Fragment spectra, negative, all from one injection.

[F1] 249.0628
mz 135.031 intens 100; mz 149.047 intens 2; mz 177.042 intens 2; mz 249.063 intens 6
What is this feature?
C10H9N4O4-; most likely C10H10N4O4 as [M-H]-. No structure assigned. Confidence 0.99. Retention time: 643 s.

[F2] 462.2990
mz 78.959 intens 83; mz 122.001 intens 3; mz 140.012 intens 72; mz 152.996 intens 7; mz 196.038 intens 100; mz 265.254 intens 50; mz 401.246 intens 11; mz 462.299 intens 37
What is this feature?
The ion is C23H45NO6P-. Confidence 1.00. Retention time: 654 s.

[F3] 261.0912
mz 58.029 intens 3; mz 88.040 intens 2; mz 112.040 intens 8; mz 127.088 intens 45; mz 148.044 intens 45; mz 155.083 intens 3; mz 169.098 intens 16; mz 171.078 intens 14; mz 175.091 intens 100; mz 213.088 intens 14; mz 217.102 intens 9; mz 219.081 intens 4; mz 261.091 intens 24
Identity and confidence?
C10H17N2O4S-; most likely C10H18N2O4S as [M-H]-. No structure assigned. Confidence 0.99. Retention time: 702 s.
Candidates for C10H18N2O4S [M-H]-, with the chance of each: 2-(2-acetamidopropanoylamino)-4-methylsulfanylbutanoic acid, CSCCC(NC(=O)C(C)NC(C)=O)C(=O)O (in silico), p=0.22; not listed, p=0.78

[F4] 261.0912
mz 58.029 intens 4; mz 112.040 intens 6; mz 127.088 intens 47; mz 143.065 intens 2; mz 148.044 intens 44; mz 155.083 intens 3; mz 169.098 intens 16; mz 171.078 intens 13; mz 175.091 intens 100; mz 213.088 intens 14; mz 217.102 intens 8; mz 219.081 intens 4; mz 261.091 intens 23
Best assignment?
C10H17N2O4S-; most likely C10H18N2O4S as [M-H]-. No structure assigned. Confidence 0.99. Retention time: 627 s.
Candidates for C10H18N2O4S [M-H]-, with the chance of each: 2-(2-acetamidopropanoylamino)-4-methylsulfanylbutanoic acid, CSCCC(NC(=O)C(C)NC(C)=O)C(=O)O (in silico), p=0.22; not listed, p=0.78

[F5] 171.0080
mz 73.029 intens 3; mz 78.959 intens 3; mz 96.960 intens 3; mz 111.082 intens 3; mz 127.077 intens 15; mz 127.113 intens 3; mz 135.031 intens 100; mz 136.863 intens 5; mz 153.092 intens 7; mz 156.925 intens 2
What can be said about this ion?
The ion is C5H4ClN4O-. Confidence 0.99. Retention time: 702 s.
Candidates for C5H4N4O [M+Cl]-, with the chance of each: Hypoxanthine, Oc1ncnc2nc[nH]c12, p=0.18; Allopurinol, Oc1ncnc2n[nH]cc12, p=0.09; 2-Hydroxypurine, O=c1ncc2[nH]cnc2[nH]1, p=0.03; not listed, p=0.70

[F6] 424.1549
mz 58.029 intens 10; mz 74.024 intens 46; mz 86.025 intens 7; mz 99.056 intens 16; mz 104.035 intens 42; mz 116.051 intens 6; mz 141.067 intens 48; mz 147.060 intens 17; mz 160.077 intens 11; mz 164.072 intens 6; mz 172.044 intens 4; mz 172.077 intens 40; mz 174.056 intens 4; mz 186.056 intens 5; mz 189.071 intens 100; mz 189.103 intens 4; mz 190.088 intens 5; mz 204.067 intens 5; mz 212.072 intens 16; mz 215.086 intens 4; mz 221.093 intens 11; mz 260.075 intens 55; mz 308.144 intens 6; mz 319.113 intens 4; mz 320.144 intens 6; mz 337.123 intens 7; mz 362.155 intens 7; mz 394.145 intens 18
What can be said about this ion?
C19H26N3O6S-; most likely C19H27N3O6S as [M-H]-. No structure assigned. Confidence 0.99. Retention time: 610 s.
Candidates for C19H27N3O6S [M-H]-, with the chance of each: CSCCC(NC(C)=O)C(=O)NC(Cc1ccccc1)C(=O)NC(CO)C(=O)O (in silico), p=0.22; not listed, p=0.78

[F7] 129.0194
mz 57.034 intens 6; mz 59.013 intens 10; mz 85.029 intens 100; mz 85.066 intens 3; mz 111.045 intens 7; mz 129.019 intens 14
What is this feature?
C5H5O4-; most likely C5H6O4 as [M-H]-. No structure assigned. Confidence 0.99. Retention time: 636 s.
Candidates for C5H6O4 [M-H]-, with the chance of each: Itaconic acid, C=C(CC(=O)O)C(=O)O, p=0.25; 3-hydroxy-4-oxopent-2-enoic acid, CC(=O)C(O)=CC(=O)O, p=0.04; not listed, p=0.71

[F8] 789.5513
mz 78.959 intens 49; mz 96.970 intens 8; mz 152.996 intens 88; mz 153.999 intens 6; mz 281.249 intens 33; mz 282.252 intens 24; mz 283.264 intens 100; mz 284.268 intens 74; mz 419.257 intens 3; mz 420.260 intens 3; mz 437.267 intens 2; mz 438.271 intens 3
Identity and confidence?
Not annotated. Retention time: 685 s.

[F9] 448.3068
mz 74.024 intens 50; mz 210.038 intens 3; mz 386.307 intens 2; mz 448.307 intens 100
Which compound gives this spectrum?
Glycoursodeoxycholic acid, CC(CCC(=O)NCC(=O)O)C1CCC2C3C(O)CC4CC(O)CCC4(C)C3CCC12C or a close isomer (C26H43NO5, [M-H]-). Likely class: Steroids and steroid derivatives. Confidence 0.95. Retention time: 624 s.
Candidates for C26H43NO5 [M-H]-, with the chance of each: glycodeoxycholic acid, CC(CCC(=O)NCC(=O)O)C1CCC2C3CCC4CC(O)CCC4(C)C3CC(O)C12C, p=0.30; Glycoursodeoxycholic acid, CC(CCC(=O)NCC(=O)O)C1CCC2C3C(O)CC4CC(O)CCC4(C)C3CCC12C, p=0.14; Glycohyodeoxycholic acid, CC(CCC(=O)NCC(=O)O)C1CCC2C3CC(O)C4CC(O)CCC4(C)C3CCC12C, p=0.07; not listed, p=0.49

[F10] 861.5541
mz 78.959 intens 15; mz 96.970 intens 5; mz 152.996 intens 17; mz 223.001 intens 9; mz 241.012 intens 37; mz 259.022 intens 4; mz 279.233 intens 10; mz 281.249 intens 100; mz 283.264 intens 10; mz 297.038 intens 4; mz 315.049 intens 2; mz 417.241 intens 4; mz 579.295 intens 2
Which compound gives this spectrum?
PI 18:1_18:1, C45H83O13P, [M-H]-; phosphatidylinositol by its class-specific fragments. Retention time: 657 s.

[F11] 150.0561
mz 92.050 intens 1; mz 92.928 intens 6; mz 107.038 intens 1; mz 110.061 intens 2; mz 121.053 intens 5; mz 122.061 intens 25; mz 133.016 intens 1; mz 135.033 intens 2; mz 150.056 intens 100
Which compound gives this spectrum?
The ion is C8H8NO2-. Confidence 1.00. Retention time: 610 s.

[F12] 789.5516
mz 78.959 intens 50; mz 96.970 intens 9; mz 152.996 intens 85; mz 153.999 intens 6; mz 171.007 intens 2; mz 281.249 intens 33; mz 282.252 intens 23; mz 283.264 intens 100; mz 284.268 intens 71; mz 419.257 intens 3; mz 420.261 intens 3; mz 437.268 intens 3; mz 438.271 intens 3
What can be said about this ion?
Unknown. Retention time: 677 s.

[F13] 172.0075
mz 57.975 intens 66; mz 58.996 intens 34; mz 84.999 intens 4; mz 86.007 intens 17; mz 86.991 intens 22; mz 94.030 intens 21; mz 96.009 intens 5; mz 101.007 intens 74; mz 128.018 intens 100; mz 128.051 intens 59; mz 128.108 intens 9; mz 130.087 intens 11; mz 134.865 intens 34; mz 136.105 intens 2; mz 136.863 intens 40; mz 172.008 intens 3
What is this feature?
Fragment formulas: 128.018 C5H6NOS-, 101.007 C4H5OS-. The ion is C6H6NO3S-. Confidence 0.98. Retention time: 580 s.

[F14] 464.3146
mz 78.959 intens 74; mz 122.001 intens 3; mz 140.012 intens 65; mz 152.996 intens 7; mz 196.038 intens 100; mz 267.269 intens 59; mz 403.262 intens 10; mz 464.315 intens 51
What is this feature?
Assigned ions: 196.038 C5H11NO5P-, 78.959 O3P-. The ion is C23H47NO6P-. Confidence 1.00. Retention time: 641 s.

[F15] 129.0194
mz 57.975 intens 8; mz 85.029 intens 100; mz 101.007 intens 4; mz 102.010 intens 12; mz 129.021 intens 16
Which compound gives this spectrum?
The ion is C5H5O4-. Another ion of the same compound would help confirm this. Confidence 0.97. Retention time: 577 s.

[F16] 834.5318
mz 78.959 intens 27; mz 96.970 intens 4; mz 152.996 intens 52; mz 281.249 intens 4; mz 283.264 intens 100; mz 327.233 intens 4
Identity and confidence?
C46H77NO10P-; most likely C46H78NO10P as [M-H]-. No structure assigned. Likely class: Glycerophospholipids. Confidence 0.98. Retention time: 636 s.

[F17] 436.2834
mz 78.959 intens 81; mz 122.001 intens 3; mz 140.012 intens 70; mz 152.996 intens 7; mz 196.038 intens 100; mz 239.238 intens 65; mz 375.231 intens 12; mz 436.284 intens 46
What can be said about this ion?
The ion is C21H43NO6P-. Confidence 1.00. Retention time: 650 s.

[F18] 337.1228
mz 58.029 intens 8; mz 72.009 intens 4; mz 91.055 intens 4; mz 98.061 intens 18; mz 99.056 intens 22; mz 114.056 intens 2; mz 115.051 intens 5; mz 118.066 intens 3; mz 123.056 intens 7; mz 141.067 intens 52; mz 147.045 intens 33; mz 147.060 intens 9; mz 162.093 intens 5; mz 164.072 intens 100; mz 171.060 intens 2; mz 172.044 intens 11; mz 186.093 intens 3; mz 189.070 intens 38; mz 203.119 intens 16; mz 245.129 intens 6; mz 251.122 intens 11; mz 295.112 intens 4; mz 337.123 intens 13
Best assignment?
The ion is C16H21N2O4S-. Confidence 1.00. Retention time: 583 s.

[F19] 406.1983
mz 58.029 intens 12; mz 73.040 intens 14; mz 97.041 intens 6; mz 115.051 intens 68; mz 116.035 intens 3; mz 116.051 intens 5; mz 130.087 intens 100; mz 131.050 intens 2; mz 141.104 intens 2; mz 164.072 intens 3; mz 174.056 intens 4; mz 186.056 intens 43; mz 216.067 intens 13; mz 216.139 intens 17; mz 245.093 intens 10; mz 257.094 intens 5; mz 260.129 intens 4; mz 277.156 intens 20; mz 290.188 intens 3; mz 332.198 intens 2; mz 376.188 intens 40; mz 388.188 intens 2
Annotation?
Main product ions: 376.188 C19H26N3O5-, 277.156 C15H21N2O3-, 216.139 C14H18NO-, 186.056 C11H8NO2-, 130.087 C6H12NO2-, 115.051 C4H7N2O2-. C20H28N3O6-; most likely C20H29N3O6 as [M-H]-. No structure assigned. Confidence 1.00. Retention time: 634 s.
Candidates for C20H29N3O6 [M-H]-, with the chance of each: CC(=O)NC(CO)C(=O)NC(Cc1ccccc1)C(=O)NC(CC(C)C)C(=O)O (in silico), p=0.18; not listed, p=0.82

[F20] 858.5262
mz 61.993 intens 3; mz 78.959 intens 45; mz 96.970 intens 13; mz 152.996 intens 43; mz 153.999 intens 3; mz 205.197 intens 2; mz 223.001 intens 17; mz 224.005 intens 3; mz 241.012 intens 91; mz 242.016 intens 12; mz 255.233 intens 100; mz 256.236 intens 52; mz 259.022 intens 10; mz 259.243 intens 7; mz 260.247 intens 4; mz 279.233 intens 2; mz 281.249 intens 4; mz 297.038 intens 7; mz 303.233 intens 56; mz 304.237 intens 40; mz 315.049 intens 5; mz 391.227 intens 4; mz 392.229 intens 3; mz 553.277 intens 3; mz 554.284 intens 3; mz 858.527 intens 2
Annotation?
Lipid PS 40:5 (C46H80NO10P, [M+Na-2H]-); chains and positions are not fixed. Another ion of the same compound would help confirm this. Confidence 0.93. Retention time: 651 s.

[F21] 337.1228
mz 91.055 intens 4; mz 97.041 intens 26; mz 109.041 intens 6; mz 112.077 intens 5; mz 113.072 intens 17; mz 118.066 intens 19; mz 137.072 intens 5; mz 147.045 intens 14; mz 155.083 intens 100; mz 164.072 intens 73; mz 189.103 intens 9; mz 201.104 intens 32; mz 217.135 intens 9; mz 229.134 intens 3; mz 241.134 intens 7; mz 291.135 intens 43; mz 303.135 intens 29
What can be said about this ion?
Assigned ions: 291.135 C15H19N2O4-, 164.072 C9H10NO2-, 155.083 C7H11N2O2-. C16H21N2O4S-; most likely C16H22N2O4S as [M-H]-. No structure assigned. Confidence 0.93. Retention time: 604 s.

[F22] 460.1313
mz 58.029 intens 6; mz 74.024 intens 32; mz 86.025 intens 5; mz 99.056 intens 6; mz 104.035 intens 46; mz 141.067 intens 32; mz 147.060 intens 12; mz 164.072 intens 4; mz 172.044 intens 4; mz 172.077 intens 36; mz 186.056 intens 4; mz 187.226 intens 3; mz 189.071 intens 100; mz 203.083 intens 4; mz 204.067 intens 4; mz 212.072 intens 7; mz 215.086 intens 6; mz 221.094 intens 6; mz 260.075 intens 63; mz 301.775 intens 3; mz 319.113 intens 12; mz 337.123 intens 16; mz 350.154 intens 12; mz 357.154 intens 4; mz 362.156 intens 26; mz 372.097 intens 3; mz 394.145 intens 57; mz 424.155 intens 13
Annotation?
C19H27ClN3O6S-; most likely C19H27N3O6S as [M+Cl]-. No structure assigned. Another ion of the same compound would help confirm this. Confidence 0.93. Retention time: 611 s.

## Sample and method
Organism or sample type: Mus musculus
MS platform: Thermo Exactive Plus Orbitrap
Run details: method: HILIC, negative mode; time: 9 h; material: bone marrow-derived macrophages; genotype: wild type; treatment: cystine starvation; chromatography: HILIC; XBridge BEH Amide (150 x 2.1mm, 2.5um)
Project: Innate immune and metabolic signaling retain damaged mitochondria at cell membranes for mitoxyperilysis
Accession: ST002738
